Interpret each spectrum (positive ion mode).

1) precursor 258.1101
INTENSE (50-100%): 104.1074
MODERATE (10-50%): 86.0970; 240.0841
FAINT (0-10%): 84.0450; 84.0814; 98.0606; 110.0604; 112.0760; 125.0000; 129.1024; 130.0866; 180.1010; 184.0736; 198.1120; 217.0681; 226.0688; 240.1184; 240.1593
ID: Composition C8H21NO6P+; not identified further. (p = 1.00). tR 36 s.
Peak formulas, by exact mass: 184.0736 C5H15NO4P+ (loss of C3H6O2); 125.0000 C2H6O4P+; 104.1074 C5H14NO+; 86.0970 C5H12N+; 84.0814 C5H10N+

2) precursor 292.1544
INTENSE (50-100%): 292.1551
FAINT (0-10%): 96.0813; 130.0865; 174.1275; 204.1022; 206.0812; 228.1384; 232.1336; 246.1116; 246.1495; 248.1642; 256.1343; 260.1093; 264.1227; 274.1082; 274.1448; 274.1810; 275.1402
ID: Composition C16H22NO4+; not identified further. (p = 0.98). tR 39 s.
Peak formulas, by exact mass: 292.1551 precursor; 274.1448 C16H20NO3+ (loss of H2O); 256.1343 C16H18NO2+ (loss of 2 H2O); 246.1495 C15H20NO2+ (loss of CH2O2); 232.1336 C14H18NO2+ (loss of C2H4O2); 228.1384 C15H18NO+ (loss of CH2O2 + H2O); 206.0812 C11H12NO3+ (loss of C5H10O); 204.1022 C12H14NO2+ (loss of C4H8O2); 174.1275 C12H16N+; 130.0865 C6H12NO2+; 96.0813 C6H10N+

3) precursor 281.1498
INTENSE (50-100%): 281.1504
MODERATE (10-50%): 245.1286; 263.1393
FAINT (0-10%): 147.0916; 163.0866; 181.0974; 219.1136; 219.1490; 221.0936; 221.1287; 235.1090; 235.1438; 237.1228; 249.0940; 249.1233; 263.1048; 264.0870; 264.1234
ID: Composition C14H21N2O4+; not identified further. (p = 0.99). tR 39 s.
Peak formulas, by exact mass: 281.1504 precursor; 264.1234 C14H18NO4+ (loss of NH3); 263.1393 C14H19N2O3+ (loss of H2O); 249.1233 C13H17N2O3+ (loss of CH4O); 245.1286 C14H17N2O2+ (loss of 2 H2O); 235.1090 C12H15N2O3+ (loss of C2H6O); 221.1287 C12H17N2O2+ (loss of C2H4O2); 221.0936 C11H13N2O3+ (loss of C3H8O); 219.1490 C13H19N2O+ (loss of CH2O3); 219.1136 C12H15N2O2+ (loss of C2H6O2); 181.0974 C9H13N2O2+; 163.0866 C9H11N2O+; 147.0916 C9H11N2+

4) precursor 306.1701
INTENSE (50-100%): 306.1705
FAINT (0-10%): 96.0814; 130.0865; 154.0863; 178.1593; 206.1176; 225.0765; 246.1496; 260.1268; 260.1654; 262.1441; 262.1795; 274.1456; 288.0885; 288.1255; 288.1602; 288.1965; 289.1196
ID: Composition C17H24NO4+; not identified further. (p = 0.97). tR 40 s.
Peak formulas, by exact mass: 306.1705 precursor; 288.1602 C17H22NO3+ (loss of H2O); 274.1456 C16H20NO3+ (loss of CH4O); 262.1441 C15H20NO3+ (loss of C2H4O); 260.1654 C16H22NO2+ (loss of CH2O2); 246.1496 C15H20NO2+ (loss of C2H4O2); 206.1176 C12H16NO2+; 178.1593 C12H20N+; 154.0863 C8H12NO2+; 130.0865 C6H12NO2+; 96.0814 C6H10N+

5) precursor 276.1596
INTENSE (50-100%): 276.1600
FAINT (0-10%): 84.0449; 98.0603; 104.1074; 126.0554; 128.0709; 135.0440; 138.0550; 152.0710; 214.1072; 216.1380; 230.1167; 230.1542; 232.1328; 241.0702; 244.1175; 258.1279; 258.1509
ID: Composition C16H22NO3+; not identified further. (p = 0.98). tR 41 s.
Chance of each structure for C16H21NO3 [M+H]+: 0.26 Annotine, CC12CC34C5CCCN3CC=CC4(O)C1CC5OC2=O; 0.11 O=C1CC2=C(CCCN3CCC4=CCC(O)CC423)CO1; 0.03 CC1CC(=O)C23CCC(=O)N4CCCC42C(=O)CC3C1; 0.60 something else
Peak formulas, by exact mass: 276.1600 precursor; 230.1542 C15H20NO+ (loss of CH2O2); 216.1380 C14H18NO+ (loss of C2H4O2); 152.0710 C8H10NO2+; 138.0550 C7H8NO2+; 135.0440 C8H7O2+; 128.0709 C6H10NO2+; 126.0554 C6H8NO2+; 104.1074 C5H14NO+; 98.0603 C5H8NO+; 84.0449 C4H6NO+

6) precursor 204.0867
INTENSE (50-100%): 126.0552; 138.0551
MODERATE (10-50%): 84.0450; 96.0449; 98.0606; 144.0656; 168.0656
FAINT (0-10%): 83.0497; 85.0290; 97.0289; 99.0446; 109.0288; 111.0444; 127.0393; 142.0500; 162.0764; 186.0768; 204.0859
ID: Composition C8H14NO5+; not identified further. Class: Organooxygen compounds. May be an in-source fragment. (p = 1.00). tR 42 s.
Peak formulas, by exact mass: 204.0859 precursor; 186.0768 C8H12NO4+ (loss of H2O); 168.0656 C8H10NO3+ (loss of 2 H2O); 144.0656 C6H10NO3+ (loss of C2H4O2); 138.0551 C7H8NO2+ (loss of CH6O3); 127.0393 C6H7O3+ (loss of C2H7NO2); 126.0552 C6H8NO2+ (loss of C2H6O3); 111.0444 C6H7O2+ (loss of C2H7NO3); 109.0288 C6H5O2+ (loss of C2H9NO3); 98.0606 C5H8NO+; 97.0289 C5H5O2+; 96.0449 C5H6NO+; 84.0450 C4H6NO+

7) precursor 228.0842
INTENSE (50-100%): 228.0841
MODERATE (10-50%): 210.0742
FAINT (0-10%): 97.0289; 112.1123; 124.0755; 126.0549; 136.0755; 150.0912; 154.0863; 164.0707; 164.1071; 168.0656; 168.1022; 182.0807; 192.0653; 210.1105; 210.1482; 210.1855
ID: Ion C8H15NNaO5+, likely [M+Na]+ of C8H15NO5; structure open. (p = 0.92). tR 43 s.
Peak formulas, by exact mass: 228.0841 precursor; 210.0742 C8H13NNaO4+ (loss of H2O); 168.0656 C8H10NO3+ (loss of H5NaO2); 154.0863 C8H12NO2+ (loss of H3NaO3); 136.0755 C8H10NO+ (loss of H5NaO4); 126.0549 C6H8NO2+; 124.0755 C7H10NO+; 97.0289 C5H5O2+

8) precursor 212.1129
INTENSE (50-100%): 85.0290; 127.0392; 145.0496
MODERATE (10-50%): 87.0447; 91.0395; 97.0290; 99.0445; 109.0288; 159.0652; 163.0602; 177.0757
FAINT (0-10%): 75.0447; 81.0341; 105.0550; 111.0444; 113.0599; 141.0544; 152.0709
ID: Ion C7H18NO6+, likely [M+NH4]+ of C7H14O6; structure open. (p = 0.98). tR 46 s.
Peak formulas, by exact mass: 177.0757 C7H13O5+ (loss of H2O + NH3); 163.0602 C6H11O5+ (loss of CH7NO); 159.0652 C7H11O4+ (loss of 2 H2O + NH3); 145.0496 C6H9O4+ (loss of CH9NO2); 141.0544 C7H9O3+ (loss of H9NO3); 127.0392 C6H7O3+ (loss of CH11NO3); 113.0599 C6H9O2+ (loss of CH9NO4); 109.0288 C6H5O2+; 105.0550 C4H9O3+; 99.0445 C5H7O2+; 97.0290 C5H5O2+; 91.0395 C3H7O3+; 87.0447 C4H7O2+; 85.0290 C4H5O2+; 81.0341 C5H5O+; 75.0447 C3H7O2+

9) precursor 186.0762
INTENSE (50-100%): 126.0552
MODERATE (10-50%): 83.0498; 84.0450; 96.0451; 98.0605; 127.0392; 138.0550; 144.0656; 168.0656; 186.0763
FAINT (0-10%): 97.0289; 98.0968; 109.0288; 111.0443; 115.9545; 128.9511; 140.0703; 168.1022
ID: Composition C8H12NO4+; not identified further. May be an in-source fragment. (p = 1.00). tR 47 s.
Peak formulas, by exact mass: 186.0763 precursor; 168.0656 C8H10NO3+ (loss of H2O); 144.0656 C6H10NO3+ (loss of C2H2O); 140.0703 C7H10NO2+ (loss of CH2O2); 138.0550 C7H8NO2+ (loss of CH4O2); 127.0392 C6H7O3+ (loss of C2H5NO); 126.0552 C6H8NO2+ (loss of C2H4O2); 111.0443 C6H7O2+ (loss of C2H5NO2); 109.0288 C6H5O2+ (loss of C2H7NO2); 98.0968 C6H12N+ (loss of C2O4); 98.0605 C5H8NO+ (loss of C3H4O3); 97.0289 C5H5O2+ (loss of C3H7NO2); 96.0451 C5H6NO+ (loss of C3H6O3); 84.0450 C4H6NO+; 83.0498 C5H7O+

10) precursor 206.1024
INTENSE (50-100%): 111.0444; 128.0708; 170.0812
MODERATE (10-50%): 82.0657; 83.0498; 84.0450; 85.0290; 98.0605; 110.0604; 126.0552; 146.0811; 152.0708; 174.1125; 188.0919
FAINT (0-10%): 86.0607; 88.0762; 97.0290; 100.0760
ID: Composition C8H16NO5+; not identified further. (p = 1.00). tR 47 s.
Peak formulas, by exact mass: 188.0919 C8H14NO4+ (loss of H2O); 170.0812 C8H12NO3+ (loss of 2 H2O); 152.0708 C8H10NO2+ (loss of 3 H2O); 146.0811 C6H12NO3+ (loss of C2H4O2); 128.0708 C6H10NO2+ (loss of C2H6O3); 126.0552 C6H8NO2+ (loss of C2H8O3); 111.0444 C6H7O2+ (loss of C2H9NO3); 110.0604 C6H8NO+ (loss of C2H8O4); 100.0760 C5H10NO+; 98.0605 C5H8NO+; 97.0290 C5H5O2+; 88.0762 C4H10NO+; 86.0607 C4H8NO+; 85.0290 C4H5O2+; 84.0450 C4H6NO+; 83.0498 C5H7O+; 82.0657 C5H8N+

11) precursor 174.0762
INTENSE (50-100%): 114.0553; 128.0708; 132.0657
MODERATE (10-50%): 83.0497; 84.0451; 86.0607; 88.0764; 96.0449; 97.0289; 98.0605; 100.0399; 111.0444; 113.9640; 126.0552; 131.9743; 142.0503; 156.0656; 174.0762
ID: Composition C7H12NO4+; not identified further. (p = 1.00). tR 48 s.
Peak formulas, by exact mass: 174.0762 precursor; 156.0656 C7H10NO3+ (loss of H2O); 142.0503 C6H8NO3+ (loss of CH4O); 132.0657 C5H10NO3+ (loss of C2H2O); 128.0708 C6H10NO2+ (loss of CH2O2); 126.0552 C6H8NO2+ (loss of CH4O2); 114.0553 C5H8NO2+ (loss of C2H4O2); 111.0444 C6H7O2+ (loss of CH5NO2); 100.0399 C4H6NO2+ (loss of C3H6O2); 98.0605 C5H8NO+ (loss of C2H4O3); 97.0289 C5H5O2+ (loss of C2H7NO2); 96.0449 C5H6NO+ (loss of C2H6O3); 88.0764 C4H10NO+ (loss of C3H2O3); 86.0607 C4H8NO+ (loss of C3H4O3); 84.0451 C4H6NO+ (loss of C3H6O3); 83.0497 C5H7O+ (loss of C2H5NO3)

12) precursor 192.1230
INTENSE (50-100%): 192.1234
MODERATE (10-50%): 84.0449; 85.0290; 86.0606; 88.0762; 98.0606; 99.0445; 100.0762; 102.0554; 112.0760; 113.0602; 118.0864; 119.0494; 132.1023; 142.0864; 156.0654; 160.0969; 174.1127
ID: Composition C8H18NO4+; not identified further. (p = 1.00). tR 49 s.
Peak formulas, by exact mass: 192.1234 precursor; 174.1127 C8H16NO3+ (loss of H2O); 160.0969 C7H14NO3+ (loss of CH4O); 142.0864 C7H12NO2+ (loss of CH6O2); 132.1023 C6H14NO2+ (loss of C2H4O2); 118.0864 C5H12NO2+ (loss of C3H6O2); 113.0602 C6H9O2+ (loss of C2H9NO2); 112.0760 C6H10NO+ (loss of C2H8O3); 102.0554 C4H8NO2+ (loss of C4H10O2); 100.0762 C5H10NO+ (loss of C3H8O3); 99.0445 C5H7O2+ (loss of C3H11NO2); 98.0606 C5H8NO+ (loss of C3H10O3); 88.0762 C4H10NO+; 86.0606 C4H8NO+; 85.0290 C4H5O2+; 84.0449 C4H6NO+

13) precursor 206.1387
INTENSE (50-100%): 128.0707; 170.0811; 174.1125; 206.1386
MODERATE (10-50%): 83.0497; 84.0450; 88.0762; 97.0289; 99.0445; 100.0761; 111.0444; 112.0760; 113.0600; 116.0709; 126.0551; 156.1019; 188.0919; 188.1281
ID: Composition C9H20NO4+; not identified further. (p = 1.00). tR 50 s.
Peak formulas, by exact mass: 206.1386 precursor; 188.1281 C9H18NO3+ (loss of H2O); 174.1125 C8H16NO3+ (loss of CH4O); 156.1019 C8H14NO2+ (loss of CH6O2); 128.0707 C6H10NO2+ (loss of C3H10O2); 126.0551 C6H8NO2+ (loss of C3H12O2); 116.0709 C5H10NO2+ (loss of C4H10O2); 113.0600 C6H9O2+ (loss of C3H11NO2); 112.0760 C6H10NO+ (loss of C3H10O3); 111.0444 C6H7O2+ (loss of C3H13NO2); 100.0761 C5H10NO+; 99.0445 C5H7O2+; 97.0289 C5H5O2+; 88.0762 C4H10NO+; 84.0450 C4H6NO+; 83.0497 C5H7O+

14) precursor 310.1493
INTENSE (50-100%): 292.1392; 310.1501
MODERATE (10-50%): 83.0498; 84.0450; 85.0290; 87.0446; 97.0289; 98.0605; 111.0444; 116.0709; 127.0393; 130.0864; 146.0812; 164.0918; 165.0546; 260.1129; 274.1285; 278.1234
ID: Composition C12H24NO8+; not identified further. (p = 1.00). tR 51 s.
Peak formulas, by exact mass: 310.1501 precursor; 292.1392 C12H22NO7+ (loss of H2O); 278.1234 C11H20NO7+ (loss of CH4O); 274.1285 C12H20NO6+ (loss of 2 H2O); 260.1129 C11H18NO6+ (loss of CH6O2); 165.0546 C9H9O3+; 164.0918 C6H14NO4+; 146.0812 C6H12NO3+; 130.0864 C6H12NO2+; 127.0393 C6H7O3+; 116.0709 C5H10NO2+; 111.0444 C6H7O2+; 98.0605 C5H8NO+; 97.0289 C5H5O2+; 87.0446 C4H7O2+; 85.0290 C4H5O2+; 84.0450 C4H6NO+; 83.0498 C5H7O+

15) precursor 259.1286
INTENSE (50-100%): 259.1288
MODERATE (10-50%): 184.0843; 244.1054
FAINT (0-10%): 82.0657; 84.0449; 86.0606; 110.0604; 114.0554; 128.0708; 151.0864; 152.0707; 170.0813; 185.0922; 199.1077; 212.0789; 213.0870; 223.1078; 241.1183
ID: Ion C11H19N2O5+, likely [M+H]+ of C11H18N2O5; structure open. (p = 0.96). tR 51 s.
Chance of each structure for C11H18N2O5 [M+H]+: 0.29 aplysiapalythine C, CN=C1CC(O)(CO)CC(NCC(=O)O)=C1OC; 0.06 COC1=C(NC=C(O)CO)CC(O)(CO)CC1=N (in silico); 0.65 something else
Peak formulas, by exact mass: 259.1288 precursor; 244.1054 C10H16N2O5+•; 241.1183 C11H17N2O4+ (loss of H2O); 223.1078 C11H15N2O3+ (loss of 2 H2O); 213.0870 C9H13N2O4+ (loss of C2H6O); 212.0789 C9H12N2O4+•; 199.1077 C9H15N2O3+ (loss of C2H4O2); 185.0922 C8H13N2O3+ (loss of C3H6O2); 184.0843 C8H12N2O3+•; 170.0813 C8H12NO3+ (loss of C3H7NO2); 152.0707 C8H10NO2+; 151.0864 C8H11N2O+; 128.0708 C6H10NO2+; 114.0554 C5H8NO2+; 110.0604 C6H8NO+; 86.0606 C4H8NO+; 84.0449 C4H6NO+; 82.0657 C5H8N+

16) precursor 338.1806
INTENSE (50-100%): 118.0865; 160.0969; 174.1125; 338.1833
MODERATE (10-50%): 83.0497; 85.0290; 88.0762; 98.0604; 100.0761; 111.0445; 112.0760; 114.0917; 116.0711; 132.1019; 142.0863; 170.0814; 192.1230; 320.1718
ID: Composition C14H28NO8+; not identified further. (p = 0.99). tR 51 s.
Peak formulas, by exact mass: 338.1833 precursor; 320.1718 C14H26NO7+ (loss of H2O); 192.1230 C8H18NO4+; 174.1125 C8H16NO3+; 170.0814 C8H12NO3+; 160.0969 C7H14NO3+; 142.0863 C7H12NO2+; 132.1019 C6H14NO2+; 118.0865 C5H12NO2+; 116.0711 C5H10NO2+; 114.0917 C6H12NO+; 112.0760 C6H10NO+; 111.0445 C6H7O2+; 100.0761 C5H10NO+; 98.0604 C5H8NO+; 88.0762 C4H10NO+; 85.0290 C4H5O2+; 83.0497 C5H7O+

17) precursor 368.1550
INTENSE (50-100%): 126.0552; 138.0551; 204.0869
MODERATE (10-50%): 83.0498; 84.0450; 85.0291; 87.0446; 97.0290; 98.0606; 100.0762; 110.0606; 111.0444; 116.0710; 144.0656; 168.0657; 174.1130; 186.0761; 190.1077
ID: Ion C14H26NO10+, likely [M+H]+ of C14H25NO10; structure open. (p = 0.94). tR 52 s.
Peak formulas, by exact mass: 204.0869 C8H14NO5+; 190.1077 C8H16NO4+; 186.0761 C8H12NO4+; 174.1130 C8H16NO3+; 168.0657 C8H10NO3+; 144.0656 C6H10NO3+; 138.0551 C7H8NO2+; 126.0552 C6H8NO2+; 116.0710 C5H10NO2+; 111.0444 C6H7O2+; 110.0606 C6H8NO+; 100.0762 C5H10NO+; 98.0606 C5H8NO+; 97.0290 C5H5O2+; 87.0446 C4H7O2+; 85.0291 C4H5O2+; 84.0450 C4H6NO+; 83.0498 C5H7O+

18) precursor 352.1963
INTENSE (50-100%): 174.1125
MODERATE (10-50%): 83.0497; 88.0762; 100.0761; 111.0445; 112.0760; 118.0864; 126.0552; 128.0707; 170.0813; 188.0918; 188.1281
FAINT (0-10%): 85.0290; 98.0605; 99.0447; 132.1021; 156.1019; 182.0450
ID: Composition C15H30NO8+; not identified further. Class: Organooxygen compounds. (p = 1.00). tR 53 s.
Peak formulas, by exact mass: 188.1281 C9H18NO3+; 188.0918 C8H14NO4+; 182.0450 C8H8NO4+; 174.1125 C8H16NO3+; 170.0813 C8H12NO3+; 156.1019 C8H14NO2+; 132.1021 C6H14NO2+; 128.0707 C6H10NO2+; 126.0552 C6H8NO2+; 118.0864 C5H12NO2+; 112.0760 C6H10NO+; 111.0445 C6H7O2+; 100.0761 C5H10NO+; 99.0447 C5H7O2+; 98.0605 C5H8NO+; 88.0762 C4H10NO+; 85.0290 C4H5O2+; 83.0497 C5H7O+

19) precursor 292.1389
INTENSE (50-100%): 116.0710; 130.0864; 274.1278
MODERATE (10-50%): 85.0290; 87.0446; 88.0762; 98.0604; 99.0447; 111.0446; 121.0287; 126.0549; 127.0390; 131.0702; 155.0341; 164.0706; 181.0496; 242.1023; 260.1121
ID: Composition C12H22NO7+; not identified further. (p = 0.99). tR 54 s.
Peak formulas, by exact mass: 242.1023 C11H16NO5+ (loss of CH6O2); 181.0496 C9H9O4+; 164.0706 C9H10NO2+; 155.0341 C7H7O4+; 131.0702 C6H11O3+; 130.0864 C6H12NO2+; 127.0390 C6H7O3+; 126.0549 C6H8NO2+; 121.0287 C7H5O2+; 116.0710 C5H10NO2+; 111.0446 C6H7O2+; 99.0447 C5H7O2+; 98.0604 C5H8NO+; 88.0762 C4H10NO+; 87.0446 C4H7O2+; 85.0290 C4H5O2+

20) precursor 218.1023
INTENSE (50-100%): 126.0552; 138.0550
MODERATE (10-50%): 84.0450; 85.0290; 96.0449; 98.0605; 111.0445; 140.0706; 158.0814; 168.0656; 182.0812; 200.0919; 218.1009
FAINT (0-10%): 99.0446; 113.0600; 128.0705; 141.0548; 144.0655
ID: Composition C9H16NO5+; not identified further. (p = 1.00). tR 55 s.
Peak formulas, by exact mass: 218.1009 precursor; 200.0919 C9H14NO4+ (loss of H2O); 182.0812 C9H12NO3+ (loss of 2 H2O); 168.0656 C8H10NO3+ (loss of CH6O2); 158.0814 C7H12NO3+ (loss of C2H4O2); 144.0655 C6H10NO3+ (loss of C3H6O2); 141.0548 C7H9O3+ (loss of C2H7NO2); 140.0706 C7H10NO2+ (loss of C2H6O3); 138.0550 C7H8NO2+ (loss of C2H8O3); 128.0705 C6H10NO2+ (loss of C3H6O3); 126.0552 C6H8NO2+ (loss of C3H8O3); 113.0600 C6H9O2+; 111.0445 C6H7O2+; 99.0446 C5H7O2+; 98.0605 C5H8NO+; 96.0449 C5H6NO+; 85.0290 C4H5O2+; 84.0450 C4H6NO+

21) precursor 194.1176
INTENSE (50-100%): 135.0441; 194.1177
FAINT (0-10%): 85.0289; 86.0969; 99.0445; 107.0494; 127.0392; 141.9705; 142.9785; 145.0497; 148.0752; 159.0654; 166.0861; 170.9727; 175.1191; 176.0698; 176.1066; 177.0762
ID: Composition C11H16NO2+; not identified further. (p = 1.00). tR 56 s.
Peak formulas, by exact mass: 194.1177 precursor; 176.1066 C11H14NO+ (loss of H2O); 135.0441 C8H7O2+ (loss of C3H9N); 107.0494 C7H7O+ (loss of C4H9NO); 99.0445 C5H7O2+ (loss of C6H9N); 85.0289 C4H5O2+

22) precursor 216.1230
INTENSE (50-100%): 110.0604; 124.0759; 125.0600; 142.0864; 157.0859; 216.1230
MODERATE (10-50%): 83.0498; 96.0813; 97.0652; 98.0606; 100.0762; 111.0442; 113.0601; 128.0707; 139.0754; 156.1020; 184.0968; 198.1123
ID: Composition C10H18NO4+; not identified further. (p = 1.00). tR 58 s.
Peak formulas, by exact mass: 216.1230 precursor; 198.1123 C10H16NO3+ (loss of H2O); 184.0968 C9H14NO3+ (loss of CH4O); 157.0859 C8H13O3+ (loss of C2H5NO); 156.1020 C8H14NO2+ (loss of C2H4O2); 142.0864 C7H12NO2+ (loss of C3H6O2); 139.0754 C8H11O2+ (loss of C2H7NO2); 128.0707 C6H10NO2+ (loss of C4H8O2); 125.0600 C7H9O2+ (loss of C3H9NO2); 124.0759 C7H10NO+ (loss of C3H8O3); 113.0601 C6H9O2+; 111.0442 C6H7O2+; 110.0604 C6H8NO+; 100.0762 C5H10NO+; 98.0606 C5H8NO+; 97.0652 C6H9O+; 96.0813 C6H10N+; 83.0498 C5H7O+

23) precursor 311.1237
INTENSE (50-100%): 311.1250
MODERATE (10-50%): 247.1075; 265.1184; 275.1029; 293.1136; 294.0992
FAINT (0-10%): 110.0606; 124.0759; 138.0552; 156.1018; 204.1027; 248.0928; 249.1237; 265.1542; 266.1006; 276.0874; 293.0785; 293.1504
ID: Ion C14H19N2O6+, likely [M+H]+ of C14H18N2O6; structure open. (p = 0.86). tR 60 s.
Peak formulas, by exact mass: 311.1250 precursor; 294.0992 C14H16NO6+ (loss of NH3); 293.1136 C14H17N2O5+ (loss of H2O); 276.0874 C14H14NO5+ (loss of H2O + NH3); 275.1029 C14H15N2O4+ (loss of 2 H2O); 265.1184 C13H17N2O4+ (loss of CH2O2); 249.1237 C13H17N2O3+ (loss of CH2O3); 248.0928 C13H14NO4+ (loss of CH5NO2); 204.1027 C12H14NO2+; 156.1018 C8H14NO2+; 138.0552 C7H8NO2+; 124.0759 C7H10NO+; 110.0606 C6H8NO+

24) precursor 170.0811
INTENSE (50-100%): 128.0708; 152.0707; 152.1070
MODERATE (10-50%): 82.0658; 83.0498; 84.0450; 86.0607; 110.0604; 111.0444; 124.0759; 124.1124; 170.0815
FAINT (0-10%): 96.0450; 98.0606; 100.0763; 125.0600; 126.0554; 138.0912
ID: Composition C8H12NO3+; not identified further. May be an in-source fragment. (p = 1.00). tR 60 s.
Peak formulas, by exact mass: 170.0815 precursor; 152.0707 C8H10NO2+ (loss of H2O); 128.0708 C6H10NO2+ (loss of C2H2O); 126.0554 C6H8NO2+ (loss of C2H4O); 125.0600 C7H9O2+ (loss of CH3NO); 124.0759 C7H10NO+ (loss of CH2O2); 111.0444 C6H7O2+ (loss of C2H5NO); 110.0604 C6H8NO+ (loss of C2H4O2); 100.0763 C5H10NO+ (loss of C3H2O2); 98.0606 C5H8NO+ (loss of C3H4O2); 86.0607 C4H8NO+ (loss of C4H4O2); 84.0450 C4H6NO+ (loss of C4H6O2); 83.0498 C5H7O+ (loss of C3H5NO2); 82.0658 C5H8N+ (loss of C3H4O3)

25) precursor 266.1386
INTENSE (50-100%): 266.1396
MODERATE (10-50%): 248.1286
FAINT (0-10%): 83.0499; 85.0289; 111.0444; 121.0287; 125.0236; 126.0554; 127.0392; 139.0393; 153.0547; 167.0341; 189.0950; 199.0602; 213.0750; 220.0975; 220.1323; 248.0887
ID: Composition C14H20NO4+; not identified further. (p = 1.00). tR 61 s.
Peak formulas, by exact mass: 266.1396 precursor; 248.1286 C14H18NO3+ (loss of H2O); 220.0975 C12H14NO3+ (loss of C2H6O); 167.0341 C8H7O4+ (loss of C6H13N); 153.0547 C8H9O3+; 139.0393 C7H7O3+; 127.0392 C6H7O3+; 126.0554 C6H8NO2+; 125.0236 C6H5O3+; 121.0287 C7H5O2+; 111.0444 C6H7O2+; 85.0289 C4H5O2+; 83.0499 C5H7O+

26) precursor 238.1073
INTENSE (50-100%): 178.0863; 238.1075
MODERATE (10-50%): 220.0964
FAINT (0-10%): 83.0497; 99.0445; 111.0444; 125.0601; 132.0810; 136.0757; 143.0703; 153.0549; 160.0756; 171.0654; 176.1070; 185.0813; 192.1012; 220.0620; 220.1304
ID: Ion C12H16NO4+, likely [M+H]+ of C12H15NO4; structure open. (p = 0.89). tR 62 s.
Peak formulas, by exact mass: 238.1075 precursor; 178.0863 C10H12NO2+ (loss of C2H4O2); 171.0654 C8H11O4+ (loss of C4H5N); 160.0756 C10H10NO+ (loss of C2H6O3); 143.0703 C7H11O3+ (loss of C5H5NO); 125.0601 C7H9O2+; 111.0444 C6H7O2+; 99.0445 C5H7O2+; 83.0497 C5H7O+

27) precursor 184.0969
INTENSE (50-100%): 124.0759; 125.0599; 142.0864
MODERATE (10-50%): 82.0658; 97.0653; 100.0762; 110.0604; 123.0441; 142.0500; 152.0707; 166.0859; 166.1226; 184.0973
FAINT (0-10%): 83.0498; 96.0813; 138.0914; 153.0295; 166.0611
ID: Composition C9H14NO3+; not identified further. (p = 0.99). tR 63 s.
Peak formulas, by exact mass: 184.0973 precursor; 166.0859 C9H12NO2+ (loss of H2O); 152.0707 C8H10NO2+ (loss of CH4O); 142.0864 C7H12NO2+ (loss of C2H2O); 142.0500 C6H8NO3+ (loss of C3H6); 138.0914 C8H12NO+ (loss of CH2O2); 125.0599 C7H9O2+ (loss of C2H5NO); 124.0759 C7H10NO+ (loss of C2H4O2); 123.0441 C7H7O2+ (loss of C2H7NO); 110.0604 C6H8NO+ (loss of C3H6O2); 100.0762 C5H10NO+ (loss of C4H4O2); 97.0653 C6H9O+ (loss of C3H5NO2); 96.0813 C6H10N+ (loss of C3H4O3); 83.0498 C5H7O+; 82.0658 C5H8N+

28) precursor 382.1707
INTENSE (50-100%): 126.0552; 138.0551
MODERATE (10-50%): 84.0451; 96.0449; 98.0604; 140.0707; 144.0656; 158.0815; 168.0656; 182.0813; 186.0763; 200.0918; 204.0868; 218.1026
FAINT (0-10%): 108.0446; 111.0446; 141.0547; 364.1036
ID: Ion C15H28NO10+, likely [M+H]+ of C15H27NO10; structure open. Class: Organooxygen compounds. (p = 0.96). tR 64 s.
Peak formulas, by exact mass: 218.1026 C9H16NO5+; 204.0868 C8H14NO5+; 200.0918 C9H14NO4+; 186.0763 C8H12NO4+; 182.0813 C9H12NO3+; 168.0656 C8H10NO3+; 158.0815 C7H12NO3+; 144.0656 C6H10NO3+; 141.0547 C7H9O3+; 140.0707 C7H10NO2+; 138.0551 C7H8NO2+; 126.0552 C6H8NO2+; 111.0446 C6H7O2+; 108.0446 C6H6NO+; 98.0604 C5H8NO+; 96.0449 C5H6NO+; 84.0451 C4H6NO+

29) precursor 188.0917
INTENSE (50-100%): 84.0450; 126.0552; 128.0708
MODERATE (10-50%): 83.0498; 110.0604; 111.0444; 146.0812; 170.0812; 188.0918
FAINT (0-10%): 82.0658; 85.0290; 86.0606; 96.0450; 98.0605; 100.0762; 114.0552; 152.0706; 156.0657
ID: Composition C8H14NO4+; not identified further. Class: Organooxygen compounds. May be an in-source fragment. (p = 1.00). tR 65 s.
Peak formulas, by exact mass: 188.0918 precursor; 170.0812 C8H12NO3+ (loss of H2O); 156.0657 C7H10NO3+ (loss of CH4O); 152.0706 C8H10NO2+ (loss of 2 H2O); 146.0812 C6H12NO3+ (loss of C2H2O); 128.0708 C6H10NO2+ (loss of C2H4O2); 126.0552 C6H8NO2+ (loss of C2H6O2); 114.0552 C5H8NO2+ (loss of C3H6O2); 111.0444 C6H7O2+ (loss of C2H7NO2); 110.0604 C6H8NO+ (loss of C2H6O3); 100.0762 C5H10NO+ (loss of C3H4O3); 98.0605 C5H8NO+ (loss of C3H6O3); 86.0606 C4H8NO+; 85.0290 C4H5O2+; 84.0450 C4H6NO+; 83.0498 C5H7O+; 82.0658 C5H8N+

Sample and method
Source given for the study: environmental samples
Mass spectrometer: Q Exactive
Preparation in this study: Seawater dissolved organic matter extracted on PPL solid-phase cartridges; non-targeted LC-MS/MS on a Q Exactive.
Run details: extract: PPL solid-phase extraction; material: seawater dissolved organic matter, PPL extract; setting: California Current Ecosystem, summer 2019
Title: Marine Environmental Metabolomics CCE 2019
